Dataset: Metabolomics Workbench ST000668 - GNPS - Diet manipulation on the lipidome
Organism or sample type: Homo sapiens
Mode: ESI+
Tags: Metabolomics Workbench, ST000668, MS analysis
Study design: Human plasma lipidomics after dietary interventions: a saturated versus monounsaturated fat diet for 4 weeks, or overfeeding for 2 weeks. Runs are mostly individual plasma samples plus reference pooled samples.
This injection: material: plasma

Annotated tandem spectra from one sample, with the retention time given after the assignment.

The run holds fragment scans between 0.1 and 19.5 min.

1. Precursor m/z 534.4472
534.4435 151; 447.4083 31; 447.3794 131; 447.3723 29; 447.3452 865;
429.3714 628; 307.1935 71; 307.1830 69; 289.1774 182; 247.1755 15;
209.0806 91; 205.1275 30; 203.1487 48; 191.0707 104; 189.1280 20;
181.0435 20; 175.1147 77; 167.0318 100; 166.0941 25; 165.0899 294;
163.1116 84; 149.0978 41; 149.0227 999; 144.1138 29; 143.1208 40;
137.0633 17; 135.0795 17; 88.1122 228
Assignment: Ion formula C33H60NO4+; adduct and structure open. RT 5.6 min.
Peaks:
m/z 447.3794 C29H51O3+
m/z 447.3452 C28H47O4+
m/z 429.3714 C29H49O2+
m/z 289.1774 C18H25O3+
m/z 209.0806 C11H13O4+
m/z 191.0707 C11H11O3+
m/z 165.0899 C10H13O2+
m/z 163.1116 C11H15O+
m/z 149.0227 C8H5O3+

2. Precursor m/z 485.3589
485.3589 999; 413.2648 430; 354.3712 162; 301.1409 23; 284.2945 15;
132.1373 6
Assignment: Ion formula C29H50NaO4+; adduct and structure open. This ion alone may not settle the call. RT 5.1 min.
Peaks:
m/z 485.3589 C29H50NaO4+ precursor
m/z 413.2648 C24H38NaO4+
m/z 301.1409 C16H22NaO4+

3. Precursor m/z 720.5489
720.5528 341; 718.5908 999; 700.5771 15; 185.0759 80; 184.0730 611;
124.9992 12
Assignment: phosphatidylcholine; PC 31:0; C39H78NO8P; [M+H]+. RT 6.4 min.
Peaks:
m/z 720.5528 C39H79NO8P+ precursor
m/z 184.0730 C5H15NO4P+

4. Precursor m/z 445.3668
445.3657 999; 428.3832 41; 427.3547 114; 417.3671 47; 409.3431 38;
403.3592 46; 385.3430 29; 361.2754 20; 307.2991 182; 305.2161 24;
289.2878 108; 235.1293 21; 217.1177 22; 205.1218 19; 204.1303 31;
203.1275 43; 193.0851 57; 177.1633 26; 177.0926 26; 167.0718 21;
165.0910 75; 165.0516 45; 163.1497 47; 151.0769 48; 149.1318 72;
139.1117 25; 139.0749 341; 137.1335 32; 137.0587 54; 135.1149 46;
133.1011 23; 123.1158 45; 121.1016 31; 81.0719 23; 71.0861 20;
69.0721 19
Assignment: Ion formula C29H49O3+; adduct and structure open. RT 5.9 min.
Peaks:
m/z 445.3657 C29H49O3+ precursor
m/z 427.3547 C29H47O2+
m/z 409.3431 C29H45O+
m/z 403.3592 C27H47O2+
m/z 385.3430 C27H45O+
m/z 361.2754 C23H37O3+
m/z 307.2991 C21H39O+
m/z 289.2878 C21H37+
m/z 205.1218 C13H17O2+
m/z 193.0851 C11H13O3+
m/z 177.1633 C13H21+
m/z 165.0910 C10H13O2+
m/z 149.1318 C11H17+
m/z 139.1117 C9H15O+
m/z 139.0749 C8H11O2+
m/z 137.0587 C8H9O2+
m/z 133.1011 C10H13+
m/z 123.1158 C9H15+
m/z 121.1016 C9H13+
m/z 71.0861 C5H11+

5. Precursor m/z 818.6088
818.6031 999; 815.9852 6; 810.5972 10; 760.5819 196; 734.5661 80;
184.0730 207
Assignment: ether phosphatidylcholine; PC O-40:7; C48H84NO7P; [M+H]+. RT 6.8 min.
Peaks:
m/z 818.6031 C48H85NO7P+ precursor
m/z 184.0730 C5H15NO4P+

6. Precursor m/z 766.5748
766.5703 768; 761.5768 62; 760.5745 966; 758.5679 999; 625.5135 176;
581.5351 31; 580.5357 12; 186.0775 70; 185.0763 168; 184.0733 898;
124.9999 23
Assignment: [M+H]+ of PC O-36:5, C44H80NO7P (rule-based lipid annotation). Only the total of carbons and double bonds is known. RT 6.4 min.
Peaks:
m/z 766.5703 C44H81NO7P+ precursor
m/z 184.0733 C5H15NO4P+

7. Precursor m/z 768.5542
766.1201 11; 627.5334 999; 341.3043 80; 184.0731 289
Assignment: Ion formula C43H79NO8P+; adduct and structure open. Likely class: Glycerophospholipids. RT 7.1 min.
Peaks:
m/z 627.5334 C41H71O4+
m/z 341.3043 C21H41O3+
m/z 184.0731 C5H15NO4P+

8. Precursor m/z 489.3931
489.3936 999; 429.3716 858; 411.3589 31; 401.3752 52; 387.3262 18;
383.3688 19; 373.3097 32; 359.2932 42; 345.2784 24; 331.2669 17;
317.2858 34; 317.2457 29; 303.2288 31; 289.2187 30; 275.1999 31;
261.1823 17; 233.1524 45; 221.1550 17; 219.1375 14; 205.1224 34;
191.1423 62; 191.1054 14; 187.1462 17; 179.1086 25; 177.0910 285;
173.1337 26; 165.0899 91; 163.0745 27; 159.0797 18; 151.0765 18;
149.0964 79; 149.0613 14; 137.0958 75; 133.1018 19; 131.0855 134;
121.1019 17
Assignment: Ion formula C31H53O4+; adduct and structure open. RT 5.8 min.
Peaks:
m/z 489.3936 C31H53O4+ precursor
m/z 429.3716 C29H49O2+
m/z 401.3752 C28H49O+
m/z 359.2932 C24H39O2+
m/z 233.1524 C15H21O2+
m/z 191.1423 C13H19O+
m/z 177.0910 C11H13O2+
m/z 165.0899 C10H13O2+
m/z 149.0964 C10H13O+
m/z 137.0958 C9H13O+
m/z 131.0855 C10H11+

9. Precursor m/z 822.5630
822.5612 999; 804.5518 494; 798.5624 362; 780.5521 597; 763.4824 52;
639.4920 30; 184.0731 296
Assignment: [M+H]+ of PC 38:6;O, C46H80NO9P. RT 5.0 min.
Peaks:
m/z 822.5612 C46H81NO9P+ precursor
m/z 804.5518 C46H79NO8P+
m/z 780.5521 C44H79NO8P+
m/z 184.0731 C5H15NO4P+

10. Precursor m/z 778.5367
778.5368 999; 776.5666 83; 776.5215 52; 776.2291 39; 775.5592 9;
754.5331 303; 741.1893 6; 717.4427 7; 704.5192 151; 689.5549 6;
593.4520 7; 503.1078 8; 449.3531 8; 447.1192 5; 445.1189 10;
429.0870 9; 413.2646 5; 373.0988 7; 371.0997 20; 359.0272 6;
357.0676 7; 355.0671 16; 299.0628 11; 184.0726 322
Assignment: Fragments are those of a phosphatidylcholine. Mass fits PC 36:6, C44H76NO8P, as [M+H]+. RT 5.6 min.
Peaks:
m/z 778.5368 C44H77NO8P+ precursor
m/z 184.0726 C5H15NO4P+

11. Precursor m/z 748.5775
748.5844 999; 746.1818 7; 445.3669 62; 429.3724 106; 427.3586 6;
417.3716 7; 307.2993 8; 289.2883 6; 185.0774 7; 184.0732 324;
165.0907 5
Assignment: [M+H]+ of PC 33:0, C41H82NO8P. RT 7.0 min.
Peaks:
m/z 748.5844 C41H83NO8P+ precursor
m/z 184.0732 C5H15NO4P+

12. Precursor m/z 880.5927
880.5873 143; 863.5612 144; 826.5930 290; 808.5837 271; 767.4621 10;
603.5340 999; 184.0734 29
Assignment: PI 36:2, C45H83O13P, [M+NH4]+; phosphatidylinositol by its class-specific fragments. RT 5.8 min.
Peaks:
m/z 880.5873 C45H87NO13P+ precursor
m/z 863.5612 C45H84O13P+
m/z 603.5340 C39H71O4+

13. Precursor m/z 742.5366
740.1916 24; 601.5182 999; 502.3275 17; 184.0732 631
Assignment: Ion formula C41H77NO8P+; adduct and structure open. RT 6.7 min.
Peaks:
m/z 601.5182 C39H69O4+
m/z 184.0732 C5H15NO4P+
